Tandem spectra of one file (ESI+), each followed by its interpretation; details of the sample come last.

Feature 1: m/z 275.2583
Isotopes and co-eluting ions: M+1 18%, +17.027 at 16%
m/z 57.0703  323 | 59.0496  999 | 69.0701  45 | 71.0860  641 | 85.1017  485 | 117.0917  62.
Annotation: Likely formula C16H34O3 ([M+H]+, ion C16H35O3+). Elutes at 946 s. CE 35.
Annotated peaks: 57.0703 = C4H9+; 59.0496 = C3H7O+; 69.0701 = C5H9+; 71.0860 = C5H11+; 85.1017 = C6H13+; 117.0917 = C6H13O2+
Possible structures for C16H34O3 [M+H]+ (probability): 1-(1-decoxypropan-2-yloxy)propan-2-ol, CCCCCCCCCCOCC(C)OCC(C)O 0.11; CC(C)CCCC(C)CCOCC(C)OCC(C)O (in silico) 0.08; none of these 0.81

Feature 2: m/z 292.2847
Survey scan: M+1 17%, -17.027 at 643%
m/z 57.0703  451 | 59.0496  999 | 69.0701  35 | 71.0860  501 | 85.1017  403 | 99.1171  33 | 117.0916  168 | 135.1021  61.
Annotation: Likely formula C16H34O3 ([M+NH4]+, ion C16H38NO3+). Elutes at 946 s. CE 35.
Annotated peaks: 57.0703 = C4H9+; 59.0496 = C3H7O+; 71.0860 = C5H11+; 85.1017 = C6H13+; 117.0916 = C6H13O2+; 135.1021 = C6H15O3+

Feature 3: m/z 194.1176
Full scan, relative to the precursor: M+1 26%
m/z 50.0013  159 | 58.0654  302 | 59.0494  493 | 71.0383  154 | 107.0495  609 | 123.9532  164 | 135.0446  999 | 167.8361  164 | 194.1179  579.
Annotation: Composition C11H16NO2+; not identified further. Elutes at 947 s. CE 35.
Annotated peaks: 58.0654 = C3H8N+; 59.0494 = C3H7O+; 107.0495 = C7H7O+; 135.0446 = C8H7O2+; 194.1179 = C11H16NO2+ (precursor)

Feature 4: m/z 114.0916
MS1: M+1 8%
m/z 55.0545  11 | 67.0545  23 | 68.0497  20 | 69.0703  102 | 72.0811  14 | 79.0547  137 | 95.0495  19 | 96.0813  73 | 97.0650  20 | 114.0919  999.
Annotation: Composition C6H12NO+; not identified further. Elutes at 947 s. CE 35.
Annotated peaks: 55.0545 = C4H7+; 67.0545 = C5H7+; 68.0497 = C4H6N+; 69.0703 = C5H9+; 72.0811 = C4H10N+; 79.0547 = C6H7+; 96.0813 = C6H10N+; 97.0650 = C6H9O+; 114.0919 = C6H12NO+ (precursor)

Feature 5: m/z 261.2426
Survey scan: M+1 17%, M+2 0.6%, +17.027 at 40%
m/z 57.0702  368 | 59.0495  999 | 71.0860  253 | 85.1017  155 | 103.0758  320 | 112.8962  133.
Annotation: Likely formula C15H32O3 ([M+H]+, ion C15H33O3+). Likely class: Organooxygen compounds. Elutes at 948 s. CE 35.
Annotated peaks: 57.0702 = C4H9+; 59.0495 = C3H7O+; 71.0860 = C5H11+; 85.1017 = C6H13+; 103.0758 = C5H11O2+
Possible structures for C15H32O3 [M+H]+ (probability): 1-[2-(2-methoxyethoxy)ethoxy]decane, CCCCCCCCCCOCCOCCOC 0.45; none of these 0.55

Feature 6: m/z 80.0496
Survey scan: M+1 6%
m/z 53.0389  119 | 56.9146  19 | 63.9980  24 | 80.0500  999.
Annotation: Composition C5H6N+; not identified further. May be an in-source fragment. Elutes at 948 s. CE 35.
Annotated peaks: 53.0389 = C4H5+; 80.0500 = C5H6N+ (precursor)

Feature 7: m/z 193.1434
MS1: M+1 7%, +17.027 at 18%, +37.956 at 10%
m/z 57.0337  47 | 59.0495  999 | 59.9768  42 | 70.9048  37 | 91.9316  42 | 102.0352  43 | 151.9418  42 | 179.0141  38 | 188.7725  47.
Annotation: Composition C9H21O4+; not identified further. Elutes at 948 s. CE 35.
Annotated peaks: 57.0337 = C3H5O+; 59.0495 = C3H7O+
Possible structures for C9H20O4 [M+H]+ (probability): 2-[2-(2-hydroxypropoxy)propoxy]propan-1-ol, CC(O)COC(C)COC(C)CO 0.26; 3-[3-(3-hydroxypropoxy)propoxy]propan-1-ol, OCCCOCCCOCCCO 0.10; CC(CO)OCCCOCCCO (in silico) 0.04; none of these 0.60

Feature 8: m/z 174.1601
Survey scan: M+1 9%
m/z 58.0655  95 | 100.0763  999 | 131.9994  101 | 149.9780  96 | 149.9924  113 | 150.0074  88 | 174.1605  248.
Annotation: Likely formula C8H19N3O ([M+H]+, ion C8H20N3O+). Likely class: Carboxylic acids and derivatives. Elutes at 949 s. CE 35.
Annotated peaks: 58.0655 = C3H8N+; 100.0763 = C5H10NO+; 174.1605 = C8H20N3O+ (precursor)
Possible structures for C8H19N3O [M+H]+ (probability): N-[3-(3-aminopropylamino)propyl]acetamide, CC(=O)NCCCNCCCN 0.17; none of these 0.83

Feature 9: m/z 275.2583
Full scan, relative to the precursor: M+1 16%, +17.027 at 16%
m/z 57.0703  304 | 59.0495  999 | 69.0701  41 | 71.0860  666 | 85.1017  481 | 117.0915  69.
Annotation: Likely formula C16H34O3 ([M+H]+, ion C16H35O3+). Elutes at 951 s. CE 35.
Annotated peaks: 57.0703 = C4H9+; 59.0495 = C3H7O+; 69.0701 = C5H9+; 71.0860 = C5H11+; 85.1017 = C6H13+; 117.0915 = C6H13O2+
Possible structures for C16H34O3 [M+H]+ (probability): 1-(1-decoxypropan-2-yloxy)propan-2-ol, CCCCCCCCCCOCC(C)OCC(C)O 0.11; CC(C)CCCC(C)CCOCC(C)OCC(C)O (in silico) 0.08; none of these 0.81

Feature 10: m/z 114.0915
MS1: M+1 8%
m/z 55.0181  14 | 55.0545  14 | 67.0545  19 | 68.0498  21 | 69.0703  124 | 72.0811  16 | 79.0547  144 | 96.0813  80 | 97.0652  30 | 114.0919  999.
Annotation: Composition C6H12NO+; not identified further. Elutes at 953 s. CE 35.
Annotated peaks: 55.0181 = C3H3O+; 55.0545 = C4H7+; 67.0545 = C5H7+; 68.0498 = C4H6N+; 69.0703 = C5H9+; 72.0811 = C4H10N+; 79.0547 = C6H7+; 96.0813 = C6H10N+; 97.0652 = C6H9O+; 114.0919 = C6H12NO+ (precursor)

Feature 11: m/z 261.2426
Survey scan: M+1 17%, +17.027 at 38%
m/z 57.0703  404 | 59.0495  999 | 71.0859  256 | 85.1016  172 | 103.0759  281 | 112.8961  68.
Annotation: Likely formula C15H32O3 ([M+H]+, ion C15H33O3+). Likely class: Organooxygen compounds. Elutes at 953 s. CE 35.
Annotated peaks: 57.0703 = C4H9+; 59.0495 = C3H7O+; 71.0859 = C5H11+; 85.1016 = C6H13+; 103.0759 = C5H11O2+
Possible structures for C15H32O3 [M+H]+ (probability): 1-[2-(2-methoxyethoxy)ethoxy]decane, CCCCCCCCCCOCCOCCOC 0.45; none of these 0.55

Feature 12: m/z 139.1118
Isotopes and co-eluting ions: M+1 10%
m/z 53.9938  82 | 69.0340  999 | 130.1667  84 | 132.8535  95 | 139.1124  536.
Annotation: Composition C9H15O+; not identified further. Elutes at 954 s. CE 35.
Annotated peaks: 69.0340 = C4H5O+; 139.1124 = C9H15O+ (precursor)
Possible structures for C9H14O [M+H]+ (probability): Isophorone, CC1=CC(=O)CC(C)(C)C1 0.37; none of these 0.63

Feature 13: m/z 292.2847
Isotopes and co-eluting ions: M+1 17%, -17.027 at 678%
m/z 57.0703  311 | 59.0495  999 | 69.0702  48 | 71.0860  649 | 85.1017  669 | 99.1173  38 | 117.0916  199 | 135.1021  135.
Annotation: Likely formula C16H34O3 ([M+NH4]+, ion C16H38NO3+). Elutes at 955 s. CE 35.
Annotated peaks: 57.0703 = C4H9+; 59.0495 = C3H7O+; 69.0702 = C5H9+; 71.0860 = C5H11+; 85.1017 = C6H13+; 117.0916 = C6H13O2+; 135.1021 = C6H15O3+

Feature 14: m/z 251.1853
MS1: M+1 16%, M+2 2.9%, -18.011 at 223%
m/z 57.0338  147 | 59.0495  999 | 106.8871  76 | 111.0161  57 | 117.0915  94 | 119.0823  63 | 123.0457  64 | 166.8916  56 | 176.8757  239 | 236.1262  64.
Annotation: Composition C12H27O5+; not identified further. This ion alone may not settle the call. Elutes at 955 s. CE 35.
Annotated peaks: 57.0338 = C3H5O+; 59.0495 = C3H7O+; 117.0915 = C6H13O2+

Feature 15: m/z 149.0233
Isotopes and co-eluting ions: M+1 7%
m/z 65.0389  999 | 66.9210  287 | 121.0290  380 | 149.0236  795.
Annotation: Composition C8H5O3+; not identified further. Elutes at 955 s. CE 35.
Annotated peaks: 65.0389 = C5H5+; 121.0290 = C7H5O2+; 149.0236 = C8H5O3+ (precursor)

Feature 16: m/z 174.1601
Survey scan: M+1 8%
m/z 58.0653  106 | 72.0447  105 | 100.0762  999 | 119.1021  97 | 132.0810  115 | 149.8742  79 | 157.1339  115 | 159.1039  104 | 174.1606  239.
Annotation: Likely formula C8H19N3O ([M+H]+, ion C8H20N3O+). Likely class: Carboxylic acids and derivatives. Elutes at 956 s. CE 35.
Annotated peaks: 58.0653 = C3H8N+; 72.0447 = C3H6NO+; 100.0762 = C5H10NO+; 157.1339 = C8H17N2O+; 174.1606 = C8H20N3O+ (precursor)
Possible structures for C8H19N3O [M+H]+ (probability): N-[3-(3-aminopropylamino)propyl]acetamide, CC(=O)NCCCNCCCN 0.62; none of these 0.38

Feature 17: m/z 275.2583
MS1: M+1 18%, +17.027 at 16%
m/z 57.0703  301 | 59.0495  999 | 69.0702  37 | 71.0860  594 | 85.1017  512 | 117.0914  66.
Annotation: Likely formula C16H34O3 ([M+H]+, ion C16H35O3+). Elutes at 956 s. CE 35.
Annotated peaks: 57.0703 = C4H9+; 59.0495 = C3H7O+; 71.0860 = C5H11+; 85.1017 = C6H13+; 117.0914 = C6H13O2+
Possible structures for C16H34O3 [M+H]+ (probability): 1-(1-decoxypropan-2-yloxy)propan-2-ol, CCCCCCCCCCOCC(C)OCC(C)O 0.11; CC(C)CCCC(C)CCOCC(C)OCC(C)O (in silico) 0.08; none of these 0.81

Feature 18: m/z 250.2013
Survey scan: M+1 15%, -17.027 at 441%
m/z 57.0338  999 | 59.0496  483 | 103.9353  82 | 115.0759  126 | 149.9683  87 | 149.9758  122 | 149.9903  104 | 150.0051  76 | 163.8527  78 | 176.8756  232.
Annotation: Composition C12H28NO4+; not identified further. This ion alone may not settle the call. Elutes at 958 s. CE 35.
Annotated peaks: 57.0338 = C3H5O+; 59.0496 = C3H7O+; 115.0759 = C6H11O2+

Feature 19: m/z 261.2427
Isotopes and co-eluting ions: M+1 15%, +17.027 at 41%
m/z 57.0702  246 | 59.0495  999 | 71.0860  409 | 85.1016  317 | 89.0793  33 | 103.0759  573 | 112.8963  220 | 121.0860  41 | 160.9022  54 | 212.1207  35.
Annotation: Likely formula C15H32O3 ([M+H]+, ion C15H33O3+). Likely class: Organooxygen compounds. Elutes at 958 s. CE 35.
Annotated peaks: 57.0702 = C4H9+; 59.0495 = C3H7O+; 71.0860 = C5H11+; 85.1016 = C6H13+; 103.0759 = C5H11O2+; 121.0860 = C5H13O3+
Possible structures for C15H32O3 [M+H]+ (probability): 1-[2-(2-methoxyethoxy)ethoxy]decane, CCCCCCCCCCOCCOCCOC 0.45; none of these 0.55

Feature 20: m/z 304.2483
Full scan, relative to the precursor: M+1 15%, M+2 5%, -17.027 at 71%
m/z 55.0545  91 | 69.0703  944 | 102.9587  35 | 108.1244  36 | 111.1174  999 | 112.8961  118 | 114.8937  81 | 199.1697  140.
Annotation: [M+NH4]+ of C16H30O4: 2,2,4-Trimethyl-1,3-pentadienol diisobutyrate, CC(C)C(=O)OCC(C)(C)C(OC(=O)C(C)C)C(C)C. Likely class: Carboxylic acids and derivatives. Elutes at 959 s. CE 35.
Annotated peaks: 55.0545 = C4H7+; 69.0703 = C5H9+; 111.1174 = C8H15+; 199.1697 = C12H23O2+
Possible structures for C16H30O4 [M+NH4]+ (probability): 2,2,4-Trimethyl-1,3-pentadienol diisobutyrate, CC(C)C(=O)OCC(C)(C)C(OC(=O)C(C)C)C(C)C 0.91; none of these 0.09

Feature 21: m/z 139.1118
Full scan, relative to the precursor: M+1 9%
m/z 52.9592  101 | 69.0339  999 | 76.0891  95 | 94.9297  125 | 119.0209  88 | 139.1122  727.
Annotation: Composition C9H15O+; not identified further. Elutes at 959 s. CE 35.
Annotated peaks: 69.0339 = C4H5O+; 139.1122 = C9H15O+ (precursor)
Possible structures for C9H14O [M+H]+ (probability): Isophorone, CC1=CC(=O)CC(C)(C)C1 0.08; Nona-2,5-dien-4-one, CC=CC(=O)C=CCCC 0.03; none of these 0.89

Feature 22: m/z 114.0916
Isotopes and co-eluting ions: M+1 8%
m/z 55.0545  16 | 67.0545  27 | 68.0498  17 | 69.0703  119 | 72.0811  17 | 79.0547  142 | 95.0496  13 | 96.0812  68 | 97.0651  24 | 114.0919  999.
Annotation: Composition C6H12NO+; not identified further. Elutes at 960 s. CE 35.
Annotated peaks: 55.0545 = C4H7+; 67.0545 = C5H7+; 68.0498 = C4H6N+; 69.0703 = C5H9+; 72.0811 = C4H10N+; 79.0547 = C6H7+; 96.0812 = C6H10N+; 97.0651 = C6H9O+; 114.0919 = C6H12NO+ (precursor)

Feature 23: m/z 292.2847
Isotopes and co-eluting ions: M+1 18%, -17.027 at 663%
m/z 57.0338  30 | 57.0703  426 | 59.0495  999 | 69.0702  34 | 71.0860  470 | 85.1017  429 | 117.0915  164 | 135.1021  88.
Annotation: Likely formula C16H34O3 ([M+NH4]+, ion C16H38NO3+). Elutes at 960 s. CE 35.
Annotated peaks: 57.0703 = C4H9+; 59.0495 = C3H7O+; 71.0860 = C5H11+; 85.1017 = C6H13+; 117.0915 = C6H13O2+; 135.1021 = C6H15O3+

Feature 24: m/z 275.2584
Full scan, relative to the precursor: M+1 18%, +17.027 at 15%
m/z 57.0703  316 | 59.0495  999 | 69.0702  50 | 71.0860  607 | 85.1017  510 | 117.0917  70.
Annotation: Likely formula C16H34O3 ([M+H]+, ion C16H35O3+). Elutes at 962 s. CE 35.
Annotated peaks: 57.0703 = C4H9+; 59.0495 = C3H7O+; 69.0702 = C5H9+; 71.0860 = C5H11+; 85.1017 = C6H13+; 117.0917 = C6H13O2+
Possible structures for C16H34O3 [M+H]+ (probability): 1-(1-decoxypropan-2-yloxy)propan-2-ol, CCCCCCCCCCOCC(C)OCC(C)O 0.11; CC(C)CCCC(C)CCOCC(C)OCC(C)O (in silico) 0.08; none of these 0.81

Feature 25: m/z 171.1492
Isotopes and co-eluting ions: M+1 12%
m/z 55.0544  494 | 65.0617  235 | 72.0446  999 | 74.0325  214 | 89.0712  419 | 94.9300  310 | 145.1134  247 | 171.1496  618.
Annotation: Likely formula C9H18N2O ([M+H]+, ion C9H19N2O+). Elutes at 963 s. CE 35.
Annotated peaks: 55.0544 = C4H7+; 72.0446 = C3H6NO+; 89.0712 = C3H9N2O+; 171.1496 = C9H19N2O+ (precursor)
Possible structures for C9H18N2O [M+H]+ (probability): 3-Cyclohexyl-1,1-dimethylurea, CN(C)C(=O)NC1CCCCC1 0.32; N,N,4,4,6-pentamethyl-5,6-dihydro-1,3-oxazin-2-amine, CC1CC(C)(C)N=C(N(C)C)O1 0.04; none of these 0.64

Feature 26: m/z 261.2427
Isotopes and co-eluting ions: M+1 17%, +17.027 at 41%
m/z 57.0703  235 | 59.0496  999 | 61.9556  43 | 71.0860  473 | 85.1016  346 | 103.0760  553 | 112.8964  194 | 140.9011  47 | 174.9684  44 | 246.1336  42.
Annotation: Likely formula C15H32O3 ([M+H]+, ion C15H33O3+). Likely class: Organooxygen compounds. Elutes at 963 s. CE 35.
Annotated peaks: 57.0703 = C4H9+; 59.0496 = C3H7O+; 71.0860 = C5H11+; 85.1016 = C6H13+; 103.0760 = C5H11O2+
Possible structures for C15H32O3 [M+H]+ (probability): 1-[2-(2-methoxyethoxy)ethoxy]decane, CCCCCCCCCCOCCOCCOC 0.45; none of these 0.55

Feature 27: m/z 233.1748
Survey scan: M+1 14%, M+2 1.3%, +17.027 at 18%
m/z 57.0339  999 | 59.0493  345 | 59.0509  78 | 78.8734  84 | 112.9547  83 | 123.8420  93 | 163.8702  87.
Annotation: Composition C12H25O4+; not identified further. Elutes at 964 s. CE 35.
Annotated peaks: 57.0339 = C3H5O+; 59.0493 = C3H7O+
Possible structures (probability): C=CCOCC(C)OCC(C)OCC(C)O as [M+H]+ 0.15; Tetrapropylene glycol, CC(O)COC(C)COC(C)COC(C)CO as [M+H-H2O]+ 0.05; none of these 0.80

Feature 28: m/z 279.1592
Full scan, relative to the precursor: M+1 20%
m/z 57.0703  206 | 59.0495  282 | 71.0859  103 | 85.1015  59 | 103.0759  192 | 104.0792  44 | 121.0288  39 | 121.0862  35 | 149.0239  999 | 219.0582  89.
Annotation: Likely formula C16H22O4 ([M+H]+, ion C16H23O4+). Likely class: Benzene and substituted derivatives. Elutes at 964 s. CE 35.
Annotated peaks: 57.0703 = C4H9+; 59.0495 = C3H7O+; 71.0859 = C5H11+; 85.1015 = C6H13+; 103.0759 = C5H11O2+; 149.0239 = C8H5O3+
Possible structures for C16H22O4 [M+H]+ (probability): MEHP, CCCCC(CC)COC(=O)c1ccccc1C(=O)O 0.30; Dibutyl phthalate, CCCCOC(=O)c1ccccc1C(=O)OCCCC 0.09; Diisobutyl phthalate, CC(C)COC(=O)c1ccccc1C(=O)OCC(C)C 0.06; Octyl hydrogen phthalate, CCCCCCCCOC(=O)c1ccccc1C(=O)O 0.05; none of these 0.50

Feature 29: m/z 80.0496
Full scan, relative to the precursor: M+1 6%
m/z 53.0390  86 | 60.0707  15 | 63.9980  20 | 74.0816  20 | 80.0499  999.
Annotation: Composition C5H6N+; not identified further. May be an in-source fragment. Elutes at 964 s. CE 35.
Annotated peaks: 53.0390 = C4H5+; 80.0499 = C5H6N+ (precursor)

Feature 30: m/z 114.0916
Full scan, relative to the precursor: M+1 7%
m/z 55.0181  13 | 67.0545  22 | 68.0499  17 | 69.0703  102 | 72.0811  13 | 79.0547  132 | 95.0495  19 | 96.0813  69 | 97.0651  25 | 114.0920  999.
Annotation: Composition C6H12NO+; not identified further. Elutes at 965 s. CE 35.
Annotated peaks: 55.0181 = C3H3O+; 67.0545 = C5H7+; 68.0499 = C4H6N+; 69.0703 = C5H9+; 72.0811 = C4H10N+; 79.0547 = C6H7+; 96.0813 = C6H10N+; 97.0651 = C6H9O+; 114.0920 = C6H12NO+ (precursor)

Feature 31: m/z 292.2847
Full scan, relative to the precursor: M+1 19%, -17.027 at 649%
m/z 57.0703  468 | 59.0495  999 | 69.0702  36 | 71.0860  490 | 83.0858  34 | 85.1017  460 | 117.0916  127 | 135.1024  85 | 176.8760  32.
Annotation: Likely formula C16H34O3 ([M+NH4]+, ion C16H38NO3+). Elutes at 966 s. CE 35.
Annotated peaks: 57.0703 = C4H9+; 59.0495 = C3H7O+; 71.0860 = C5H11+; 85.1017 = C6H13+; 117.0916 = C6H13O2+; 135.1024 = C6H15O3+

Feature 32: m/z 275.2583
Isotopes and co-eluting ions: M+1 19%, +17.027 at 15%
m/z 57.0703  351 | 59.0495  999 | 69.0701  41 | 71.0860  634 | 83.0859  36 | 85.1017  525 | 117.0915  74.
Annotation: Likely formula C16H34O3 ([M+H]+, ion C16H35O3+). Elutes at 967 s. CE 35.
Annotated peaks: 57.0703 = C4H9+; 59.0495 = C3H7O+; 69.0701 = C5H9+; 71.0860 = C5H11+; 85.1017 = C6H13+; 117.0915 = C6H13O2+
Possible structures for C16H34O3 [M+H]+ (probability): 1-(1-decoxypropan-2-yloxy)propan-2-ol, CCCCCCCCCCOCC(C)OCC(C)O 0.11; CC(C)CCCC(C)CCOCC(C)OCC(C)O (in silico) 0.08; none of these 0.81

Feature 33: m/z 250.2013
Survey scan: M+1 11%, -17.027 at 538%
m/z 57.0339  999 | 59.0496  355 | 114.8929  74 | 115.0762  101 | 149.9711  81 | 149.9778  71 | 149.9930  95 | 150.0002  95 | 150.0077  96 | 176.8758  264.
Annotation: Composition C12H28NO4+; not identified further. This ion alone may not settle the call. Elutes at 969 s. CE 35.
Annotated peaks: 57.0339 = C3H5O+; 59.0496 = C3H7O+; 115.0762 = C6H11O2+

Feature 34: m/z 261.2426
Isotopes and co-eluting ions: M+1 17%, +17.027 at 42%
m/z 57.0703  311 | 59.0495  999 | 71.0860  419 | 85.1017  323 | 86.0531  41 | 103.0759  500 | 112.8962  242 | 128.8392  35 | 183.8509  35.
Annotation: Likely formula C15H32O3 ([M+H]+, ion C15H33O3+). Likely class: Organooxygen compounds. Elutes at 969 s. CE 35.
Annotated peaks: 57.0703 = C4H9+; 59.0495 = C3H7O+; 71.0860 = C5H11+; 85.1017 = C6H13+; 103.0759 = C5H11O2+
Possible structures for C15H32O3 [M+H]+ (probability): 1-[2-(2-methoxyethoxy)ethoxy]decane, CCCCCCCCCCOCCOCCOC 0.45; none of these 0.55

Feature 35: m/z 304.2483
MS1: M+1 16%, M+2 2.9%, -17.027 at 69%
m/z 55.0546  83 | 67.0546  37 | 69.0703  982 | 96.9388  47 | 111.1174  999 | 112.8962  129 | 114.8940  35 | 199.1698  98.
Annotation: Composition C16H34NO4+; not identified further. Likely class: Carboxylic acids and derivatives. Elutes at 970 s. CE 35.
Annotated peaks: 55.0546 = C4H7+; 69.0703 = C5H9+; 111.1174 = C8H15+; 199.1698 = C12H23O2+

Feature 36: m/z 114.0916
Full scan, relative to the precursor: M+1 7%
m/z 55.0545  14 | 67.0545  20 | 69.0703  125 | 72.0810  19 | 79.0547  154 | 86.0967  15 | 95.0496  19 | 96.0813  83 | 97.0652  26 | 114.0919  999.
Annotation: Composition C6H12NO+; not identified further. Elutes at 971 s. CE 35.
Annotated peaks: 55.0545 = C4H7+; 67.0545 = C5H7+; 69.0703 = C5H9+; 72.0810 = C4H10N+; 79.0547 = C6H7+; 86.0967 = C5H12N+; 96.0813 = C6H10N+; 97.0652 = C6H9O+; 114.0919 = C6H12NO+ (precursor)

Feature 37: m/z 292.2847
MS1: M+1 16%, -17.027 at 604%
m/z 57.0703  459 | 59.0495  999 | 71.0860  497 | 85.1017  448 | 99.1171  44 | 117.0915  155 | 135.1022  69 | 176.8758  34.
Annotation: Likely formula C16H34O3 ([M+NH4]+, ion C16H38NO3+). Elutes at 971 s. CE 35.
Annotated peaks: 57.0703 = C4H9+; 59.0495 = C3H7O+; 71.0860 = C5H11+; 85.1017 = C6H13+; 99.1171 = C7H15+; 117.0915 = C6H13O2+; 135.1022 = C6H15O3+

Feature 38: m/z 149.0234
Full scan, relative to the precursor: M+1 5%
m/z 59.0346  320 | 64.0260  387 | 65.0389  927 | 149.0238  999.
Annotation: Composition C8H5O3+; not identified further. May be an in-source fragment. Elutes at 972 s. CE 35.
Annotated peaks: 65.0389 = C5H5+; 149.0238 = C8H5O3+ (precursor)

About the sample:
Species: Vibrio cholerae
Mass spectrometer: Thermo Fusion Orbitrap
Study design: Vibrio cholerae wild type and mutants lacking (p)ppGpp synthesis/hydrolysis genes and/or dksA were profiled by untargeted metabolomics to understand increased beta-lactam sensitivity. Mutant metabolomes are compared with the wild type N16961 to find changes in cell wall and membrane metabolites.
Material: bacterial cells
Method: hilic pos
Strain: N16961 background
Run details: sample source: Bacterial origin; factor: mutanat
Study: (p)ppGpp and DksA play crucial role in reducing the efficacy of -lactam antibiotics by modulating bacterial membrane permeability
